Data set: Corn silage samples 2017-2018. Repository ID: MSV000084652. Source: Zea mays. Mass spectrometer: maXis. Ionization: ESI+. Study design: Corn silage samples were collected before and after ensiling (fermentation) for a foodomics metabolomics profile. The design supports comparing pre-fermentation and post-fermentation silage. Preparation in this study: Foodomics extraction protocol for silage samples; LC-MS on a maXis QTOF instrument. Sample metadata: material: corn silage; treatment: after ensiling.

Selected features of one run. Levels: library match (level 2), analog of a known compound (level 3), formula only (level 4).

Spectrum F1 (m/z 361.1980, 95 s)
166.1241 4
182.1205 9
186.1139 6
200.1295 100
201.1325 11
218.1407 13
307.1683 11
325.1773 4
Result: Ion formula C16H29N2O7+; adduct and structure open.

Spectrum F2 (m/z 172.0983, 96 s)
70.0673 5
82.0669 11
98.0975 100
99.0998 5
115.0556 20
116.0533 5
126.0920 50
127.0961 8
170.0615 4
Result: Ion C8H14NO3+, likely [M+H]+ of C8H13NO3; structure open.

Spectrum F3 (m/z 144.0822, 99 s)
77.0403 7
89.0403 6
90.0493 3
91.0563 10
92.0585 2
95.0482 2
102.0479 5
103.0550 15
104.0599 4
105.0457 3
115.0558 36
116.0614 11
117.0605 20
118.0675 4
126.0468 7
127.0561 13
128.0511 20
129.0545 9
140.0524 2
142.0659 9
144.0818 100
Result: Main product ions: 128.0511 C9H6N+, 127.0561 C10H7+, 115.0558 C9H7+, 103.0550 C8H7+. Ion formula C10H10N+; adduct and structure open.

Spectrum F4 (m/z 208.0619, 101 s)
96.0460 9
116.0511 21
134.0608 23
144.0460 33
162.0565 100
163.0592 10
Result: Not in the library, but it fragments like 2-oxo-1,2,3,4-tetrahydroquinoline-4-carboxylic acid (O=C1CC(C(=O)O)c2ccccc2N1) offset by +15.9949 = +O. Formula C10H9NO4, [M+H]+. The formula is firmer than the structure.

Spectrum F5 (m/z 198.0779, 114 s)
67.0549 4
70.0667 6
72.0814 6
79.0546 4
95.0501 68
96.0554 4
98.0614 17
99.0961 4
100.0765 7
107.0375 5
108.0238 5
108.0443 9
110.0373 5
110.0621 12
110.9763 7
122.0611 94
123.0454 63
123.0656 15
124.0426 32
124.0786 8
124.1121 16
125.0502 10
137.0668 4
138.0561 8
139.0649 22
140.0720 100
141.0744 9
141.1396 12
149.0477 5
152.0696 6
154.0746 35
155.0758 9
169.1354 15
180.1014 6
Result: Ion C9H12NO4+, likely [M+H]+ of C9H11NO4; structure open.

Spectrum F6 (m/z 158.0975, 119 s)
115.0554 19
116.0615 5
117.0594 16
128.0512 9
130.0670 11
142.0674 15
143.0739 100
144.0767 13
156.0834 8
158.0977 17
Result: Ion formula C11H12N+; adduct and structure open. May be an in-source fragment.

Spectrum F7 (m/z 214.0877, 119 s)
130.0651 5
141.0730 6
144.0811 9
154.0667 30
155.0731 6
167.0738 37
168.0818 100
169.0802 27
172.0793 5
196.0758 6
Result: Ion C13H12NO2+, likely [M+H]+ of C13H11NO2; structure open.
Ranked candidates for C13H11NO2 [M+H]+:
- 7% 5-(1H-indol-3-yl)penta-2,4-dienoic acid, O=C(O)C=CC=Cc1c[nH]c2ccccc12
- 5% 2-(3H-pyrrolo[1,2-a]indol-3-yl)acetic acid, O=C(O)CC1C=Cn2c1cc1ccccc12
- 88% something else

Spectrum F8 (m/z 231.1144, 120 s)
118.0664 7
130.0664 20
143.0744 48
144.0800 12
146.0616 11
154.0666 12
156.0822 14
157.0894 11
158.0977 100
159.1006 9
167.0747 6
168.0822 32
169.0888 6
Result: C13H14N2O2, seen as [M+H]+. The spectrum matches Tetrahydroharman-3-carboxylic acid, C1(C(=O)O)Cc2c([nH]c3ccccc23)C(C)N1 (MSI level 2).

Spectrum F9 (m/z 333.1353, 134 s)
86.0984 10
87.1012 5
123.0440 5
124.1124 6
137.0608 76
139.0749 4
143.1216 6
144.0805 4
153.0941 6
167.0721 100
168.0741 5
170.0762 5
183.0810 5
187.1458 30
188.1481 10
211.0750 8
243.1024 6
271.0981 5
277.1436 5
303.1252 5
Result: Ion formula C18H21O6+; adduct and structure open.

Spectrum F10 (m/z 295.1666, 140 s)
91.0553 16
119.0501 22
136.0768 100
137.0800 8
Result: Marker ions: 136.0768 tyrosine immonium, 91.0553 benzyl/tropylium. Level 2: H-Tyr-Leu-OH | C15H22N2O4 | [M+H]+ | CC(C)CC(NC(=O)C(N)Cc1ccc(O)cc1)C(=O)O Alternative with the same formula: H-Tyr-Ile-OH (CCC(C)C(NC(=O)C(N)Cc1ccc(O)cc1)C(=O)O).

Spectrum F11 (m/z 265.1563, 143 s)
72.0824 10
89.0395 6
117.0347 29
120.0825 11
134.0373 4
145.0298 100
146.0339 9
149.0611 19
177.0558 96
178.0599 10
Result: Putatively Feruloylputrescine (C14H20N2O3, [M+H]+): COc1cc(C=CC(=O)NCCCCN)ccc1O

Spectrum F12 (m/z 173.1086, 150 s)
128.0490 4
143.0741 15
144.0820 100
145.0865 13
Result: Ion formula C11H13N2+; adduct and structure open. Likely class: Indoles and derivatives.

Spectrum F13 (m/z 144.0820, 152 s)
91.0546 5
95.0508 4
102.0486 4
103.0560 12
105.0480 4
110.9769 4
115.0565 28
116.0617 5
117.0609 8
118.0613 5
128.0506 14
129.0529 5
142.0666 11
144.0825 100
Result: Ion formula C10H10N+; adduct and structure open. May be an in-source fragment.

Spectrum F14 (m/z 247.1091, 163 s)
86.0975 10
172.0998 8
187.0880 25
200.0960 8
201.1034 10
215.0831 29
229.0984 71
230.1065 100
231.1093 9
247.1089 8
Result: Ion C13H15N2O3+, likely [M+H]+ of C13H14N2O3; structure open.

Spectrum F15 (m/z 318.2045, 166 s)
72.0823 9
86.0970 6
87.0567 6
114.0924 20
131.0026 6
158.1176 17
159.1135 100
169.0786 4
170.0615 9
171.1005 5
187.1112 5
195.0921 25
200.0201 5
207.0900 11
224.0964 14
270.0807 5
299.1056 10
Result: Main product ions: 159.1135 C7H15N2O2+, 158.1176 C8H16NO2+, 114.0924 C6H12NO+, 72.0823 C4H10N+. Ion C14H28N3O5+, likely [M+H]+ of C14H27N3O5; structure open.
Ranked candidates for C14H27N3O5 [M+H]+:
- 16% Ser-Val-Leu, CC(C)CC(NC(=O)C(NC(=O)C(N)CO)C(C)C)C(=O)O
- 9% Ser-Val-Ile, CCC(C)C(NC(=O)C(NC(=O)C(N)CO)C(C)C)C(=O)O
- 75% something else

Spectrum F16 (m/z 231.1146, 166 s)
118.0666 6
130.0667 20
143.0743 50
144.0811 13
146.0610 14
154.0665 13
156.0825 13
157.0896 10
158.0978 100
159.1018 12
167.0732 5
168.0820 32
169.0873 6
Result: Neutral formula C13H14N2O2 ([M+H]+); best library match Tetrahydroharman-3-carboxylic acid, SMILES CC1NC(C(=O)O)Cc2c1[nH]c1ccccc21. Isomers are not excluded.

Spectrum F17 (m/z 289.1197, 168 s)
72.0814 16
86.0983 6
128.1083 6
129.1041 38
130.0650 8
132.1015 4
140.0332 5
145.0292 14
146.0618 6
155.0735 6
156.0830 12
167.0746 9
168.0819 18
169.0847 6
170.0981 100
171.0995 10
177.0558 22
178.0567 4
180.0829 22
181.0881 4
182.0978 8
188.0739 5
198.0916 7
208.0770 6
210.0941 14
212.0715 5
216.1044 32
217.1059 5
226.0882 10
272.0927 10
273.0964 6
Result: Ion C15H17N2O4+, likely [M+H]+ of C15H16N2O4; structure open.
Ranked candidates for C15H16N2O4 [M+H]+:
- 49% O=C(O)CCC1NC(C(=O)O)Cc2c1[nH]c1ccccc21
- 9% O=C(O)CCC1(C(=O)O)NCCc2c1[nH]c1ccccc21
- 42% something else

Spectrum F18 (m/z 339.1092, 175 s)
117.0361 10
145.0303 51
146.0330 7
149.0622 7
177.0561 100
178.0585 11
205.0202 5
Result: Ion formula C16H19O8+; adduct and structure open.
